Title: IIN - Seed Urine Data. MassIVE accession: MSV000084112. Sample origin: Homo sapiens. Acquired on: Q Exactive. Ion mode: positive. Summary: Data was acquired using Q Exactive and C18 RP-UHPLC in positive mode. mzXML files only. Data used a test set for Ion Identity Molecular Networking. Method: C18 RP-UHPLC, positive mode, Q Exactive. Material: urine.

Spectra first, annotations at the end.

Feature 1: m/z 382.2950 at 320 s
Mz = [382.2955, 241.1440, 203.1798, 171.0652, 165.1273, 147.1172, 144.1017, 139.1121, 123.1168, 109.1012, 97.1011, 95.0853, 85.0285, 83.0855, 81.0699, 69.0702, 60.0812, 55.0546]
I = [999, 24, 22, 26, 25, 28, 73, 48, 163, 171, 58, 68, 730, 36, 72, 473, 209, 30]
ann = ["precursor", "", "", "", "", "", "C7H14NO2+", "C9H15O+", "C9H15+", "C8H13+", "C7H13+", "C7H11+", "C4H5O2+", "C6H11+", "C6H9+", "C5H9+", "C3H10N+", "C4H7+"]
Feature 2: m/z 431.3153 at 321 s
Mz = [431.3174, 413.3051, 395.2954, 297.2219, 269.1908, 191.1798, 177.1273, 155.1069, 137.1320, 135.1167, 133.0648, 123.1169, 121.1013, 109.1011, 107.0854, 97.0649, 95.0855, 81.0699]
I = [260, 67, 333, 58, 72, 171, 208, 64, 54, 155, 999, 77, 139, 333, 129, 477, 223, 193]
ann = ["precursor", "C27H41O3+", "C27H39O2+", "C21H29O+", "C19H25O+", "C14H23+", "C12H17O+", "C9H15O2+", "C10H17+", "C10H15+", "C9H9O+", "C9H15+", "C9H13+", "C8H13+", "C8H11+", "C6H9O+", "C7H11+", "C6H9+"]
Feature 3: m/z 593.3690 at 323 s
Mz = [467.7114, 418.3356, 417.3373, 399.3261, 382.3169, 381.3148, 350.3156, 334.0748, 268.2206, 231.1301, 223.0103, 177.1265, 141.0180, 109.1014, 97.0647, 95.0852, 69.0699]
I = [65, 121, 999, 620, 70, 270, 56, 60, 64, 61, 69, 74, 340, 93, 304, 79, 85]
ann = ["", "", "C27H45O3+", "C27H43O2+", "", "C27H41O+", "", "", "", "", "", "C12H17O+", "C6H5O4+", "C8H13+", "C6H9O+", "C7H11+", "C5H9+"]
Feature 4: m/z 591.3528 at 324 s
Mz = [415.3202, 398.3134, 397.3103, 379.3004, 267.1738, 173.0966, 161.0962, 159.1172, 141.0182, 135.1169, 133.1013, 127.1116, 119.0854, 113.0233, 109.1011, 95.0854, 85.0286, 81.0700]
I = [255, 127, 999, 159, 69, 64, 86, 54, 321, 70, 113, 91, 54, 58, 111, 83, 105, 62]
ann = ["C27H43O3+", "", "C27H41O2+", "C27H39O+", "C19H23O+", "C12H13O+", "C11H13O+", "C12H15+", "C6H5O4+", "C10H15+", "C10H13+", "C8H15O+", "C9H11+", "C5H5O3+", "C8H13+", "C7H11+", "C4H5O2+", "C6H9+"]
Feature 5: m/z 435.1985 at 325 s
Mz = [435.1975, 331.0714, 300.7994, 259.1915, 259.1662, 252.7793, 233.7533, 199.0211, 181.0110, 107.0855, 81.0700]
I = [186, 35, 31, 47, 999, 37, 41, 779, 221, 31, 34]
ann = ["precursor", "", "", "", "C15H24NaO2+", "", "", "C6H8NaO6+", "C6H6NaO5+", "", ""]
Feature 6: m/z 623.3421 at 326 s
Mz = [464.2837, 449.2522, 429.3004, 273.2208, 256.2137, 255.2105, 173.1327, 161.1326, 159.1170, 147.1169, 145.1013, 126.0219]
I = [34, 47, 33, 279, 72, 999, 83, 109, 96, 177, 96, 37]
ann = ["", "C25H37O7+", "", "C19H29O+", "", "C19H27+", "C13H17+", "C12H17+", "C12H15+", "C11H15+", "C11H13+", ""]
Feature 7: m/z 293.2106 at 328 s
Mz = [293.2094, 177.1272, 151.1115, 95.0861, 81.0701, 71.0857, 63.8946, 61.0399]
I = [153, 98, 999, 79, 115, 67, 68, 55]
ann = ["precursor", "C12H17O+", "C10H15O+", "C7H11+", "C6H9+", "C5H11+", "", ""]
Feature 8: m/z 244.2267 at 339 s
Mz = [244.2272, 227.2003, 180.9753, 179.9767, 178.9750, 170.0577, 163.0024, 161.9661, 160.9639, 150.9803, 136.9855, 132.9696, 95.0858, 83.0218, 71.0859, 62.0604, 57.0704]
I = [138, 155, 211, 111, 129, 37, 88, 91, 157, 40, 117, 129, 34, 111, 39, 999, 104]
ann = ["precursor", "C14H27O2+", "", "", "", "", "", "", "", "", "", "", "", "", "", "C2H8NO+", "C4H9+"]
Feature 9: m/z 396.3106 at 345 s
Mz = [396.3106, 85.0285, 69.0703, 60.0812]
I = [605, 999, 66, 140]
ann = ["precursor", "C4H5O2+", "C5H9+", "C3H10N+"]
Feature 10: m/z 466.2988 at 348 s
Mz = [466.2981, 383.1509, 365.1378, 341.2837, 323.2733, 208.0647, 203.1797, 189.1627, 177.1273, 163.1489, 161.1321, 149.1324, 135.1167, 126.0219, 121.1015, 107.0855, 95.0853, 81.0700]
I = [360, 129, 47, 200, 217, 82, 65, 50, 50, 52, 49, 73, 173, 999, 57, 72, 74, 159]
ann = ["precursor", "", "", "C24H37O+", "C24H35+", "C7H14NO4S+", "C15H23+", "", "C12H17O+", "C12H19+", "C12H17+", "C11H17+", "C10H15+", "C2H8NO3S+", "C9H13+", "C8H11+", "C7H11+", "C6H9+"]
Feature 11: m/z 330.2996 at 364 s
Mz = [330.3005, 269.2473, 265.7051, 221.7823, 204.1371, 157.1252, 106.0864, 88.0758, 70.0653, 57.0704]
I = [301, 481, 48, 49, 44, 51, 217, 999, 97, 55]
ann = ["precursor", "C17H33O2+", "", "", "", "", "C4H12NO2+", "C4H10NO+", "C4H8N+", "C4H9+"]
Feature 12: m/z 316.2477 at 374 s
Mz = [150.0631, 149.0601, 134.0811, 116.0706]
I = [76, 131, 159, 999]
ann = ["", "C9H9O2+", "C5H12NO3+", "C5H10NO2+"]
Feature 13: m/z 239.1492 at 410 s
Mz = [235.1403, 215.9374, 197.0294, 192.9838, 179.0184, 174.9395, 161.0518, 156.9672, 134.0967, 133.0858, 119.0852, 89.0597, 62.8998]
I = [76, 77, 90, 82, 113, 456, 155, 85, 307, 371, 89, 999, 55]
ann = ["", "", "", "", "", "", "", "", "", "C6H13O3+", "C9H11+", "C4H9O2+", ""]
Feature 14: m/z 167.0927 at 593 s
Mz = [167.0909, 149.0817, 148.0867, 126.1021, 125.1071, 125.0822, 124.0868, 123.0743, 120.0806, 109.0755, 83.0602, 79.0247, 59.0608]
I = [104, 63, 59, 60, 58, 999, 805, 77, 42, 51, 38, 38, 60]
ann = ["precursor", "C7H9N4+", "", "", "", "C5H9N4+", "C6H10N3+", "", "", "C6H9N2+", "", "", "C2H7N2+"]
Feature 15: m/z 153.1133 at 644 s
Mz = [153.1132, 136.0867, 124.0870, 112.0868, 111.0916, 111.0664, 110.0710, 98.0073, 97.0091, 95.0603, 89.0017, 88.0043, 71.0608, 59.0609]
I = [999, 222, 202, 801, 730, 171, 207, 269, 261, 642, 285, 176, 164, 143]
ann = ["precursor", "C7H10N3+", "C6H10N3+", "C5H10N3+", "C6H11N2+", "C4H7N4+", "C5H8N3+", "", "", "C5H7N2+", "", "", "C3H7N2+", "C2H7N2+"]
Feature 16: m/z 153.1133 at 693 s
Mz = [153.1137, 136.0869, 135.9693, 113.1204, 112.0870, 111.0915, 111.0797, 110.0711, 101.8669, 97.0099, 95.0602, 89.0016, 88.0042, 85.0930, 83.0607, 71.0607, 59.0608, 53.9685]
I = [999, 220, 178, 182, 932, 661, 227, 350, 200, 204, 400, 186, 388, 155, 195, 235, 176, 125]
ann = ["precursor", "C7H10N3+", "", "", "C5H10N3+", "C6H11N2+", "", "C5H8N3+", "", "", "C5H7N2+", "", "", "", "C4H7N2+", "C3H7N2+", "C2H7N2+", ""]
Feature 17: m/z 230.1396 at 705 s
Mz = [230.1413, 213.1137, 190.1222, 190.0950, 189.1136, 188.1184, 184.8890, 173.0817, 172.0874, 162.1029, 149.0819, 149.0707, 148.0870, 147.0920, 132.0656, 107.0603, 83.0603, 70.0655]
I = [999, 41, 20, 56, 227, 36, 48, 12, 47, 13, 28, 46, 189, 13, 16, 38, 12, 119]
ann = ["precursor", "C12H13N4+", "", "", "C10H13N4+", "C11H14N3+", "", "C9H9N4+", "C10H10N3+", "C9H12N3+", "C7H9N4+", "", "C8H10N3+", "C9H11N2+", "", "C6H7N2+", "C4H7N2+", "C4H8N+"]
Feature 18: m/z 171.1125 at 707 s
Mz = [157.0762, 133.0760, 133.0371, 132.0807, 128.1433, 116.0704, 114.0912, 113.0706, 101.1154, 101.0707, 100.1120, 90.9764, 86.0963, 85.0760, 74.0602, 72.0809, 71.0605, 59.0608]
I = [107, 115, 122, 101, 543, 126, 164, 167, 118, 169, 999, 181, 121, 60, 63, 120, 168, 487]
ann = ["", "", "", "", "", "C5H10NO2+", "C6H12NO+", "C5H9N2O+", "", "C4H9N2O+", "C6H14N+", "", "C5H12N+", "C4H9N2+", "C3H8NO+", "C4H10N+", "C3H7N2+", "C2H7N2+"]

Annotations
1 (382.2950): Ion formula C22H40NO4+; adduct and structure open.
2 (431.3153): Ion formula C27H43O4+; adduct and structure open.
3 (593.3690): C33H53O9+; most likely C33H52O9 as [M+H]+. No structure assigned.
4 (591.3528): C33H51O9+; most likely C33H50O9 as [M+H]+. No structure assigned.
5 (435.1985): C21H32NaO8+; most likely C21H32O8 as [M+Na]+. No structure assigned.
6 (623.3421): C33H51O11+; most likely C33H50O11 as [M+H]+. No structure assigned. Class: Steroids and steroid derivatives.
Chance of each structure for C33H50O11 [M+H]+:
- CC1C2C(CC3C4CCC5CC(OC6OC(C(=O)O)C(O)C(O)C6O)CCC5(C)C4CCC32C)OC12CCC(C(=O)O)CO2 (in silico) (0.14)
- other (0.86)
7 (293.2106): Ion formula C18H29O3+; adduct and structure open.
8 (244.2267): NAE 12:0, C14H29NO2, [M+H]+; N-acylethanolamine by its class-specific fragments. The spectrum gives chain length, not branching or attachment site.
9 (396.3106): Ion formula C23H42NO4+; adduct and structure open.
10 (466.2988): Ion formula C26H44NO4S+; adduct and structure open. Class: Steroids and steroid derivatives.
11 (330.2996): Ion formula C19H40NO3+; adduct and structure open.
12 (316.2477): Ion formula C17H34NO4+; adduct and structure open.
13 (239.1492): Ion formula C10H23O6+; adduct and structure open. May be an in-source fragment.
14 (167.0927): Ion formula C7H11N4O+; adduct and structure open.
15 (153.1133): Ion formula C7H13N4+; adduct and structure open.
16 (153.1133): Ion formula C7H13N4+; adduct and structure open.
17 (230.1396): Ion formula probably C12H16N5+.
18 (171.1125): Ion formula C8H15N2O2+; adduct and structure open.
